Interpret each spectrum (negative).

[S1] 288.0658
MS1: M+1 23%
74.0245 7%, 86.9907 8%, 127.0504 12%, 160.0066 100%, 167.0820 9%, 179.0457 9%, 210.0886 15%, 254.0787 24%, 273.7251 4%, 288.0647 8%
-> C10H14N3O5S-; most likely C10H15N3O5S as [M-H]-. No structure assigned. Likely class: Carboxylic acids and derivatives. (p = 0.92). Observed at 499 s. CE 30.
Candidates for C10H15N3O5S [M-H]-, with the chance of each: O=C(O)CNC(=O)C(CS)NC(=O)C1CCC(=O)N1 (in silico): 12% | O=C(O)CNC(=O)C(CS)NC1=NC(C(=O)O)CC1: 5% | NC(CCC1=NC(C(=O)NCC(=O)O)CS1)C(=O)O: 5% | NC1CCC(=O)NC(C(=O)NCC(=O)O)CSC1=O: 4% | O=C(O)CNC(=O)C1CSC2(CCC(C(=O)O)N2)N1: 3% | not listed: 71%
Assigned peaks: 288.0647: C10H14N3O5S- precursor | 254.0787: C10H12N3O5- loss of H2S | 210.0886: C9H12N3O3- loss of CH2O2S | 179.0457: C8H7N2O3- | 167.0820: C8H11N2O2- | 160.0066: C5H6NO3S- | 127.0504: C5H7N2O2- | 86.9907: C3H3OS- | 74.0245: C2H4NO2-

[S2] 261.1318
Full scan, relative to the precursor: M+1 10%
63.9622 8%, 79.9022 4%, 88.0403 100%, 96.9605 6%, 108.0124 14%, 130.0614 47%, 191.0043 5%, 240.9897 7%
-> Composition C8H17N6O4-; not identified further. Likely class: Carboxylic acids and derivatives. (p = 0.94). Observed at 419 s. CE 30.
Assigned peaks: 130.0614: C4H8N3O2- | 88.0403: C3H6NO2-

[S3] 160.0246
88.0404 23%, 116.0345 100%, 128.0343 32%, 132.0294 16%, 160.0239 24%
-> C5H6NO5-; most likely C5H7NO5 as [M-H]-. No structure assigned. (p = 0.97). Observed at 336 s. CE 30.
Candidates for C5H7NO5 [M-H]-, with the chance of each: 2-(oxaloamino)propanoic acid, CC(NC(=O)C(=O)O)C(=O)O: 12% | N-Formyl-aspartic acid, O=CNC(CC(=O)O)C(=O)O: 9% | not listed: 79%
Assigned peaks: 160.0239: C5H6NO5- precursor | 132.0294: C4H6NO4- loss of CO | 116.0345: C4H6NO3- loss of CO2 | 88.0404: C3H6NO2- loss of C2O3

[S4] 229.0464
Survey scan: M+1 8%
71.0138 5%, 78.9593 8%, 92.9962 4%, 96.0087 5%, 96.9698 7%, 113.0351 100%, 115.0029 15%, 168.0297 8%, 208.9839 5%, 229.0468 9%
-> C8H9N2O6-; most likely C8H10N2O6 as [M-H]-. No structure assigned. Likely class: Carboxylic acids and derivatives. (p = 0.99). Observed at 549 s. CE 30.
Candidates for C8H10N2O6 [M-H]-, with the chance of each: 2-(3-amino-2,5-dioxopyrrolidin-1-yl)butanedioic acid, NC1CC(=O)N(C(CC(=O)O)C(=O)O)C1=O: 27% | NC(=O)C=CC(=O)NC(CC(=O)O)C(=O)O (in silico): 6% | not listed: 67%
Assigned peaks: 229.0468: C8H9N2O6- precursor | 168.0297: C7H6NO4- loss of CH3NO2 | 115.0029: C4H3O4- | 113.0351: C4H5N2O2- | 96.0087: C4H2NO2- | 71.0138: C3H3O2-

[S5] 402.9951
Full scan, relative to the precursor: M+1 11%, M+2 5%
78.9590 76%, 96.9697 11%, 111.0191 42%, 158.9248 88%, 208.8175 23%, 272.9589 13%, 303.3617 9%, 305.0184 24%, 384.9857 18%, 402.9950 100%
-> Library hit: Uridine 5'-diphosphate; C9H14N2O12P2; [M-H]-; O=c1ccn(C2OC(COP(=O)(O)OP(=O)(O)O)C(O)C2O)c(=O)[nH]1. Observed at 661 s. CE 30.
Assigned peaks: 402.9950: C9H13N2O12P2- precursor | 305.0184: C9H10N2O8P- from *P(=O)(O)OCC1OC(n2ccc(=O)[nH]c2=O)C(O)C1O | 272.9589: C8H5NO6P2-• | 111.0191: C4H3N2O2- from *n1ccc(=O)[nH]c1=O | 96.9697: H2O4P- dihydrogen phosphate | 78.9590: O3P- metaphosphate

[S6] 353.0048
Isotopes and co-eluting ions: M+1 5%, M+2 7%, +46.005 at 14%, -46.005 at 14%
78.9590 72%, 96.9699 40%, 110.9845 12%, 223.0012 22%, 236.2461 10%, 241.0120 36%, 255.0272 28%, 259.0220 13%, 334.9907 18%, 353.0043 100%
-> Composition C7H15O12P2-; not identified further. (p = 0.98). Observed at 654 s. CE 30.
Assigned peaks: 353.0043: C7H15O12P2- precursor | 259.0220: C6H12O9P- loss of CH3O3P | 255.0272: C7H12O8P- loss of H3PO4 | 241.0120: C6H10O8P- | 223.0012: C6H8O7P- | 110.9845: CH4O4P- | 96.9699: H2O4P- | 78.9590: O3P-

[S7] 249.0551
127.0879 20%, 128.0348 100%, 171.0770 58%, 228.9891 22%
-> Best structure, with high confidence: gamma-Glutamylcysteine, NC(CCC(=O)NC(CS)C(=O)O)C(=O)O (C8H14N2O5S, [M-H]-). (p = 0.90). Observed at 500 s. CE 30.
Candidates for C8H14N2O5S [M-H]-, with the chance of each: gamma-Glutamylcysteine, NC(CCC(=O)NC(CS)C(=O)O)C(=O)O: 90% | not listed: 10%
Assigned peaks: 171.0770: C7H11N2O3- loss of CH2O2S | 128.0348: C5H6NO3- from *C(=O)CCC(N)C(=O)O | 127.0879: C6H11N2O-

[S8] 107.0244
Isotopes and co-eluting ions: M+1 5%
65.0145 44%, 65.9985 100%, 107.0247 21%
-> C5H3N2O-; most likely C5H4N2O as [M-H]-. No structure assigned. (p = 0.99). Observed at 1032 s. CE 30.
Candidates for C5H4N2O [M-H]-, with the chance of each: 3-oxopentanedinitrile, N#CCC(=O)CC#N: 29% | not listed: 71%
Assigned peaks: 107.0247: C5H3N2O- precursor | 65.9985: C3NO- loss of C2H3N | 65.0145: C3HN2- loss of C2H2O

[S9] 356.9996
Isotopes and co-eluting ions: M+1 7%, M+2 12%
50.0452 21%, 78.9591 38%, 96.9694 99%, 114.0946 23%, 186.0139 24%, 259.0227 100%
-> Composition C6H15O13P2-; not identified further. (p = 0.99). Observed at 568 s. CE 30.
Assigned peaks: 259.0227: C6H12O9P- loss of H3PO4 | 96.9694: H2O4P- | 78.9591: O3P-

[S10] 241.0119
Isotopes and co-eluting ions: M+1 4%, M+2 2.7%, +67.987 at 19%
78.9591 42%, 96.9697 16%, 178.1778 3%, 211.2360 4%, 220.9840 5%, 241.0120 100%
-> C6H10O8P-; most likely C6H11O8P as [M-H]-. No structure assigned. (p = 0.96). Observed at 558 s. CE 30.
Candidates for C6H11O8P [M-H]-, with the chance of each: Inositol cyclic phosphate, O=P1(O)OC2C(O)C(O)C(O)C(O)C2O1: 31% | not listed: 69%
Assigned peaks: 241.0120: C6H10O8P- precursor | 96.9697: H2O4P- | 78.9591: O3P-

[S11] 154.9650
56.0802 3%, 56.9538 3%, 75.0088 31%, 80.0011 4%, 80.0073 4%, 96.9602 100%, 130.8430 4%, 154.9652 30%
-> C2H3O6S-; most likely C2H4O6S as [M-H]-. No structure assigned. (p = 0.90). Observed at 337 s. CE 30.
Candidates for C2H4O6S [M-H]-, with the chance of each: 2-(sulfooxy)acetic acid, O=C(O)COS(=O)(=O)O: 30% | sulfo ethaneperoxoate, CC(=O)OOS(=O)(=O)O: 9% | sulfo 2-hydroxyacetate, O=C(CO)OS(=O)(=O)O (in silico): 6% | not listed: 55%
Assigned peaks: 154.9652: C2H3O6S- precursor | 96.9602: HO4S- loss of C2H2O2 | 75.0088: C2H3O3- loss of SO3

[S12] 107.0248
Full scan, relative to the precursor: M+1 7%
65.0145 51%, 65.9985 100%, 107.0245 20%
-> C5H3N2O-; most likely C5H4N2O as [M-H]-. No structure assigned. (p = 0.99). Observed at 817 s. CE 30.
Candidates for C5H4N2O [M-H]-, with the chance of each: 3-oxopentanedinitrile, N#CCC(=O)CC#N: 29% | not listed: 71%
Assigned peaks: 107.0245: C5H3N2O- precursor | 65.9985: C3NO- loss of C2H3N | 65.0145: C3HN2- loss of C2H2O

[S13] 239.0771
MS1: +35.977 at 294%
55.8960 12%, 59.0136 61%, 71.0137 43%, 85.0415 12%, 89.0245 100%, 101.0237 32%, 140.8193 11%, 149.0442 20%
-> Composition C8H15O8-; not identified further. (p = 0.99). Observed at 443 s. CE 30.
Assigned peaks: 101.0237: C4H5O3- | 89.0245: C3H5O3- | 71.0137: C3H3O2- | 59.0136: C2H3O2-

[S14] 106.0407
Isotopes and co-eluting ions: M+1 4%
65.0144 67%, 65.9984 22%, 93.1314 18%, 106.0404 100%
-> C5H4N3-; most likely C5H5N3 as [M-H]-. No structure assigned. (p = 0.91). Observed at 609 s. CE 30.
Assigned peaks: 106.0404: C5H4N3- precursor | 65.0144: C3HN2- loss of C2H3N

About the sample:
Instrument: Thermo Q Exactive HF hybrid Orbitrap
Study design: HEK293T cells transfected with GFP or SCCPDH-Myc were treated with DMSO or the CF corrector VX-445 to probe the off-target SCCPDH. Untargeted metabolomics tests whether SCCPDH overexpression alters amino acid metabolism and whether VX-445 gives opposite changes.
Sample: run type: pooled QC; chromatography: HILIC; XBridge BEH Amide (100 x 2.1mm,2.5um); material: HEK cells
Study: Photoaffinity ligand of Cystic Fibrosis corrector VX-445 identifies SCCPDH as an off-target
